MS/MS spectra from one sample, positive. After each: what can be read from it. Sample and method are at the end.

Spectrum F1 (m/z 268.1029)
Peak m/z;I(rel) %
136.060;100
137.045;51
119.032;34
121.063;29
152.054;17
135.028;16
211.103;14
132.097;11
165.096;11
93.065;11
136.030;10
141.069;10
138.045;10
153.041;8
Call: C10H14N5O4+; most likely C10H13N5O4 as [M+H]+. No structure assigned. Class: Purine nucleosides. Estimated probability 0.94. Observed at 34 s.
Assigned peaks: m/z 93.065 C2H9N2O2+; m/z 135.028 C5H3N4O+; m/z 137.045 C5H5N4O+; m/z 153.041 C5H5N4O2+
Candidates for C10H13N5O4 [M+H]+, with the chance of each: Adenosine, Nc1ncnc2c1ncn2C1OC(CO)C(O)C1O: 32%; not listed: 68%

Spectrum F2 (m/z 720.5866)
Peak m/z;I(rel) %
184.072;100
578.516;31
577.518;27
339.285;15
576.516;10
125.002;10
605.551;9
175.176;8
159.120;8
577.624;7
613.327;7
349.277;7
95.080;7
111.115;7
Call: Lipid: PC O-32:0 (C40H82NO7P, [M+H]+). Observed at 459 s.
Assigned peaks: m/z 111.115 C8H15+; m/z 184.072 C5H15NO4P+; m/z 577.518 C37H69O4+; m/z 605.551 C39H73O4+

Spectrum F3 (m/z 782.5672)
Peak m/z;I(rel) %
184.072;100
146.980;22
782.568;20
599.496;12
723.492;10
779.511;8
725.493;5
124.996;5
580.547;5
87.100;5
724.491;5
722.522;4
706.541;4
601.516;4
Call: The ion is C42H82NNaO8P+. Class: Glycerophospholipids. Estimated probability 0.97. Observed at 612 s.
Assigned peaks: m/z 146.980 C2H5NaO4P+; m/z 580.547 C40H70NO+; m/z 723.492 C39H73NaO8P+ (C3H9N lost); m/z 724.491 C38H72NNaO8P+ (C4H10 lost); m/z 782.568 C42H82NNaO8P+ precursor

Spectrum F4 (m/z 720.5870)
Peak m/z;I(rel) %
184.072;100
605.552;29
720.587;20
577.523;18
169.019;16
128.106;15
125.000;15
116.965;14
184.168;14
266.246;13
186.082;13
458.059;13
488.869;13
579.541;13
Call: ether phosphatidylcholine; PC O-32:0; C40H82NO7P; [M+H]+. Only the total of carbons and double bonds is known. Observed at 801 s.
Assigned peaks: m/z 125.000 C2H6O4P+; m/z 128.106 C7H14NO+; m/z 184.072 C5H15NO4P+; m/z 184.168 C11H22NO+; m/z 266.246 C17H32NO+; m/z 605.552 C39H73O4+; m/z 720.587 C40H83NO7P+ precursor

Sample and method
Organism listed for the study: Homo sapiens
MS platform: maXis
Preparation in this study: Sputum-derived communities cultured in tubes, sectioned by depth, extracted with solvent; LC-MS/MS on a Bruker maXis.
Material: sputum culture section
Treatment: untreated
Title: 3D WinCF Tubes
